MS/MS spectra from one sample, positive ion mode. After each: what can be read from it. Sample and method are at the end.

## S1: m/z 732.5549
+++ [>50%] at m/z 591.5341 [C38H71O4+ loss of C2H8NO4P].
+ [<15%] at m/z 184.0724 [C5H15NO4P+] 563.5339.
-> The ion is C40H79NO8P+. Class: Glycerophospholipids. RT = 424 s

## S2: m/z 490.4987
+++ [>50%] at m/z 252.2687 [C17H34N+] 490.4988 [C33H64NO+ precursor].
++ [15-50%] at m/z 473.3984.
+ [<15%] at m/z 56.0523 69.0710 95.0862 165.0896 207.1038 239.2436 431.3947.
-> The ion is C33H64NO+. Another ion of the same compound would help confirm this. RT = 428 s

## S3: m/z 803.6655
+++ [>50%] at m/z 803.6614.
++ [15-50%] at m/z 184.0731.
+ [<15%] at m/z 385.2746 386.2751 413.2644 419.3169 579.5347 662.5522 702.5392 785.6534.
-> No confident match or formula. RT = 430 s

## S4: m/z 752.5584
+++ [>50%] at m/z 361.2747 [C23H37O3+] 392.2936 611.5417 [C41H71O3+ loss of C2H8NO4P] 752.5601 [C43H79NO7P+ precursor].
++ [15-50%] at m/z 484.2844 [C25H43NO6P+].
+ [<15%] at m/z 203.1799 [C15H23+] 269.2273 [C20H29+] 294.3168 [C20H40N+] 307.3009 [C21H39O+] 734.5516 [C43H77NO6P+ loss of H2O].
-> The ion is C43H79NO7P+. RT = 434 s

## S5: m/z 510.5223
+++ [>50%] at m/z 510.5254 [C33H68NO2+ precursor].
++ [15-50%] at m/z 254.2849 [C17H36N+] 492.5156 [C33H66NO+ loss of H2O].
+ [<15%] at m/z 239.2383 256.2633 [C16H34NO+] 272.2952 [C17H38NO+] 493.5022 508.9031.
-> Ion C33H68NO2+, likely [M+H]+ of C33H67NO2; structure open. RT = 439 s.
Possible structures for C33H67NO2 [M+H]+ (probability): N-[(2R)-2-hydroxyheptadecyl]hexadecanamide, CCCCCCCCCCCCCCCC(=O)NCC(O)CCCCCCCCCCCCCCC (0.18); CCCCCCCCCCCCCCCC(=O)NC(C)C(O)CCCCCCCCCCCCCC (in silico) (0.10); other (0.72)

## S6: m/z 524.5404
+++ [>50%] at m/z 268.3002 [C18H38N+] 506.5304 [C34H68NO+ loss of H2O] 524.5397 [C34H70NO2+ precursor].
++ [15-50%] at m/z 256.2638 [C16H34NO+].
+ [<15%] at m/z 286.3105 [C18H40NO+] 507.5177 522.8718.
-> Ion C34H70NO2+, likely [M+H]+ of C34H69NO2; structure open. RT = 444 s.
Possible structures for C34H69NO2 [M+H]+ (probability): N-[(2S,3R)-3-hydroxyoctadecan-2-yl]hexadecanamide, CCCCCCCCCCCCCCCC(=O)NC(C)C(O)CCCCCCCCCCCCCCC (0.30); other (0.70)

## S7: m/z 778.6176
+++ [>50%] at m/z 387.2905 [C25H39O3+] 392.2927.
++ [15-50%] at m/z 637.5560.
+ [<15%] at m/z 294.3164 307.2984 359.2561 [C21H36NaO3+] 388.2899 420.3256 510.3008 760.5686.
-> [M+Na]+ of HexCer 38:1;O2, C44H85NO8. Another ion of the same compound would help confirm this. RT = 445 s

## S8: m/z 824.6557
+++ [>50%] at m/z 824.6509 [C48H91NO7P+ precursor].
++ [15-50%] at m/z 546.5229 [C36H68NO2+].
+ [<15%] at m/z 184.0731 [C5H15NO4P+] 301.1400 [C11H26O7P+] 641.5583 681.5843 682.5802 683.5867.
-> [M+H]+ of PC O-40:4, C48H90NO7P (rule-based lipid annotation). Only the total of carbons and double bonds is known. RT = 446 s

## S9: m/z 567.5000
+++ [>50%] at m/z 313.2746 [C19H37O3+] 549.4908 [C35H65O4+ loss of H2O] 549.5421.
++ [15-50%] at m/z 264.2689 265.2754 311.2596 [C19H35O3+] 567.5032 [C35H67O5+ precursor].
+ [<15%] at m/z 285.2441 [C17H33O3+] 339.2882 [C21H39O3+] 531.5375.
-> Ion C35H67O5+, likely [M+H]+ of C35H66O5; structure open. Class: Glycerolipids. RT = 447 s

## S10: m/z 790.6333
+++ [>50%] at m/z 184.0734 [C5H15NO4P+] 605.5507 [C39H73O4+ loss of C5H16NO4P].
++ [15-50%] at m/z 185.0767 186.0779.
+ [<15%] at m/z 772.6685.
-> Level 3: PC 36:0 | C44H88NO8P | [M+H]+. Only the total of carbons and double bonds is known. RT = 455 s

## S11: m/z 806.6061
+++ [>50%] at m/z 806.6086 [C47H85NO7P+ precursor].
++ [15-50%] at m/z 417.3359 [C27H45O3+].
+ [<15%] at m/z 143.1544 389.3026 390.2758 [C20H41NO4P+] 415.3223 [C27H43O3+] 418.3086 443.3533 [C29H47O3+] 665.5883 [C45H77O3+ loss of C2H8NO4P] 788.5994 [C47H83NO6P+ loss of H2O].
-> Ion C47H85NO7P+, likely [M+H]+ of C47H84NO7P; structure open. RT = 455 s

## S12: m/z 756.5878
+++ [>50%] at m/z 756.5878 [C43H83NO7P+ precursor].
+ [<15%] at m/z 337.2731 [C21H37O3+] 339.2843 365.3049 [C23H41O3+] 367.3170 392.2911 [C20H43NO4P+] 393.3346 [C25H45O3+] 420.3239 [C22H47NO4P+] 615.5742 [C41H75O3+ loss of C2H8NO4P] 697.4653.
-> Ion C43H83NO7P+, likely [M+H]+ of C43H82NO7P; structure open. Class: Glycerophospholipids. RT = 465 s

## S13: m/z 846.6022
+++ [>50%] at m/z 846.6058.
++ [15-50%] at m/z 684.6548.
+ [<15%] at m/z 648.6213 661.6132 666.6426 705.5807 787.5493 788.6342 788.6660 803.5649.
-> No confident match or formula. RT = 466 s

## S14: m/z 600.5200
+++ [>50%] at m/z 383.3150 [C23H43O4+] 439.3786 [C27H51O4+ loss of C8H19NO2].
++ [15-50%] at m/z 327.2527 [C19H35O4+] 355.2846 [C21H39O4+] 415.2507 467.4198 565.5093.
+ [<15%] at m/z 309.2745 495.4396 [C31H59O4+ loss of C4H11NO2] 583.4833.
-> Lipid: TG 32:0 (C35H66O6, [M+NH4]+). RT = 467 s

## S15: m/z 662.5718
+++ [>50%] at m/z 313.2735 [C19H37O3+] 389.3052 [C25H41O3+] 627.5335 [C41H71O4+ loss of H2O + NH3] 645.5455 [C41H73O5+ loss of NH3] 662.5711 [C41H76NO5+ precursor].
++ [15-50%] at m/z 315.2680 [C22H35O+].
+ [<15%] at m/z 203.1789 [C15H23+] 217.1943 [C16H25+] 297.2580 [C22H33+] 339.2872.
-> Fragments are those of a diacylglycerol. Mass fits DG 16:0_22:4, C41H72O5, as [M+NH4]+. Double-bond positions are not determined. RT = 472 s

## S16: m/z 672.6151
+++ [>50%] at m/z 637.5761 [C40H77O5+ loss of H2O + NH3].
++ [15-50%] at m/z 672.6131 [C40H82NO6+ precursor].
+ [<15%] at m/z 265.2509 313.2750 339.2886 [C21H39O3+] 387.3122 413.3281 563.5411 [C37H71O3+ loss of C3H11NO3] 591.4893 655.5748.
-> Formula only (level 4): C40H78O6, [M+NH4]+. RT = 472 s

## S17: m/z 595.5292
+++ [>50%] at m/z 313.2746 [C19H37O3+] 339.2903 [C21H39O3+] 577.5212 [C37H69O4+ loss of H2O].
++ [15-50%] at m/z 595.5313 [C37H71O5+ precursor].
+ [<15%] at m/z 239.2377 247.2423 257.2493 264.2692 265.2655 559.5663.
-> Tentative composition C37H71O5+. RT = 474 s

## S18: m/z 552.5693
+++ [>50%] at m/z 552.5715 [C36H74NO2+ precursor].
++ [15-50%] at m/z 268.2991 [C18H38N+] 534.5592 [C36H72NO+ loss of H2O].
+ [<15%] at m/z 264.2691 [C18H34N+] 282.2802 284.2953 [C18H38NO+] 286.3130 535.4882 535.5241 535.5471 [C36H71O2+ loss of NH3].
-> Ion C36H74NO2+, likely [M+H]+ of C36H73NO2; structure open. RT = 479 s.
Possible structures for C36H73NO2 [M+H]+ (probability): N-[(2S,3R)-3-hydroxyoctadecan-2-yl]octadecanamide, CCCCCCCCCCCCCCCCCC(=O)NC(C)C(O)CCCCCCCCCCCCCCC (0.30); N-(12-hydroxyoctadecyl)octadecanamide, CCCCCCCCCCCCCCCCCC(=O)NCCCCCCCCCCCC(O)CCCCCC (0.04); other (0.66)

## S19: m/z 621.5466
+++ [>50%] at m/z 339.2906 [C21H39O3+] 603.5373 [C39H71O4+ loss of H2O] 621.5470 [C39H73O5+ precursor].
+ [<15%] at m/z 247.2433 262.2534 265.2539 [C18H33O+] 362.2733 529.4980 586.5291 604.5387.
-> The ion is C39H73O5+. Class: Glycerolipids. RT = 481 s

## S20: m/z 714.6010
+++ [>50%] at m/z 714.6044 [C45H80NO5+ precursor].
++ [15-50%] at m/z 339.2910 [C21H39O3+] 679.5714 697.5776 [C45H77O5+ loss of NH3].
+ [<15%] at m/z 323.2755 341.2908 387.2873 415.3178 599.4996 628.6155.
-> [M+NH4]+ of DG 18:1_24:5, C45H76O5 (rule-based lipid annotation). Double-bond positions are not determined. RT = 487 s

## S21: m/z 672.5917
+++ [>50%] at m/z 655.5629 [C43H75O4+ loss of NH3] 672.5945 [C43H78NO4+ precursor].
++ [15-50%] at m/z 387.2903 [C25H39O3+] 637.5529 [C43H73O3+ loss of H2O + NH3] 654.6205.
+ [<15%] at m/z 262.2552 264.2660 295.2422 [C22H31+] 313.2538 [C22H33O+] 389.3026.
-> Ion C43H78NO4+, likely [M+NH4]+ of C43H74O4; structure open. Class: Glycerolipids. RT = 489 s

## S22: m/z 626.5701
+++ [>50%] at m/z 591.5339 [C38H71O4+ loss of H2O + NH3] 626.5726 [C38H76NO5+ precursor].
++ [15-50%] at m/z 327.2899 [C20H39O3+] 339.2906 [C21H39O3+].
+ [<15%] at m/z 313.2719 325.2733 341.3050 353.3030 577.5435 609.5414.
-> DG 17:0_18:1, C38H72O5, [M+NH4]+; diacylglycerol by its class-specific fragments. RT = 495 s

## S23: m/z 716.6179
+++ [>50%] at m/z 716.6166 [C45H82NO5+ precursor].
++ [15-50%] at m/z 341.3062 [C21H41O3+] 630.6207 [C42H80NO2+ loss of C3H2O3] 648.6306 681.5822 [C45H77O4+ loss of H2O + NH3] 699.5941 [C45H79O5+ loss of NH3].
+ [<15%] at m/z 264.2688 [C18H34N+] 339.2908 [C21H39O3+] 415.3224 [C27H43O3+] 417.3367 [C27H45O3+].
-> The ion is C45H82NO5+. Class: Glycerolipids. RT = 506 s

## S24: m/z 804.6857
+++ [>50%] at m/z 804.6858 [C46H95NO7P+ precursor].
++ [15-50%] at m/z 413.2661 [C19H42O7P+] 414.2698.
+ [<15%] at m/z 184.0733 [C5H15NO4P+] 505.3970 605.5455 619.5659 663.6327 [C43H83O4+ loss of C3H12NO3P] 744.5205 744.5473.
-> Lipid: PC O-38:0 (C46H94NO7P, [M+H]+). Sum composition; the individual chains are not resolved. RT = 506 s

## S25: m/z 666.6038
+++ [>50%] at m/z 631.5662 [C41H75O4+ loss of H2O + NH3] 666.6057 [C41H80NO5+ precursor].
++ [15-50%] at m/z 339.2903 [C21H39O3+] 367.3215 [C23H43O3+].
+ [<15%] at m/z 313.2702 341.3050 [C21H41O3+] 365.3047 393.3376 551.5032 [C35H67O4+ loss of C6H13NO] 649.5754 [C41H77O5+ loss of NH3].
-> Head-group and chain ions give diacylglycerol: DG 18:1_20:1, C41H76O5, [M+NH4]+. RT = 510 s

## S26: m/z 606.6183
+++ [>50%] at m/z 606.6216 [C40H80NO2+ precursor].
++ [15-50%] at m/z 266.2832 [C18H36N+] 588.6097 [C40H78NO+ loss of H2O].
+ [<15%] at m/z 254.2849 268.3051 284.2960 [C18H38NO+] 340.3560 [C22H46NO+] 529.8940 589.5856.
-> The ion is C40H80NO2+. Class: Sphingolipids. RT = 515 s

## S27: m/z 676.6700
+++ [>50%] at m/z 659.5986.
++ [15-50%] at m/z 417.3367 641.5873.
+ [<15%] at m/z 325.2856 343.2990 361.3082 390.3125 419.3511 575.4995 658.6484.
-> Unknown. RT = 523 s

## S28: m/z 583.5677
+++ [>50%] at m/z 313.2730 [C19H37O3+] 565.5563 [C37H73O3+ loss of H2O] 583.5667 [C37H75O4+ precursor].
+ [<15%] at m/z 239.2348 257.2480 302.1503 341.3029 534.5104 563.7478 566.5541.
-> The ion is C37H75O4+. Class: Glycerolipids. RT = 530 s

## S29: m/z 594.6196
+++ [>50%] at m/z 594.6160 [C39H80NO2+ precursor].
++ [15-50%] at m/z 254.2832 [C17H36N+] 576.6089 [C39H78NO+ loss of H2O] 577.5875.
+ [<15%] at m/z 272.2939 [C17H38NO+] 301.1432 316.1948 317.1157 340.3593 [C22H46NO+] 562.5444.
-> Ion C39H80NO2+, likely [M+H]+ of C39H79NO2; structure open. RT = 530 s.
Possible structures for C39H79NO2 [M+H]+ (probability): CCCCCCCCCCCCCCCCCCCCCC(=O)NC(C)C(O)CCCCCCCCCCCCCC (in silico) (0.07); CCCCCCCCCCCCCCCCCCCCCC(=O)NCC(O)CCCCCCCCCCCCCCC (in silico) (0.06); other (0.87)

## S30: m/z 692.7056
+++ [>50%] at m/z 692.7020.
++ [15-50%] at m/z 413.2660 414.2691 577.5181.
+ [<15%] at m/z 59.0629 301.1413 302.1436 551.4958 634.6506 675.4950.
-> Not annotated. RT = 538 s

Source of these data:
Species: Mus musculus
Study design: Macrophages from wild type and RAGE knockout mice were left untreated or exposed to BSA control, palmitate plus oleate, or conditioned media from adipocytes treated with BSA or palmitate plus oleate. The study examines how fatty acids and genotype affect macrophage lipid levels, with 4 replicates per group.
Treatment: palmitate + oleate
Material: macrophages
Method: QTOF positive mode
Genotype: wild type
Data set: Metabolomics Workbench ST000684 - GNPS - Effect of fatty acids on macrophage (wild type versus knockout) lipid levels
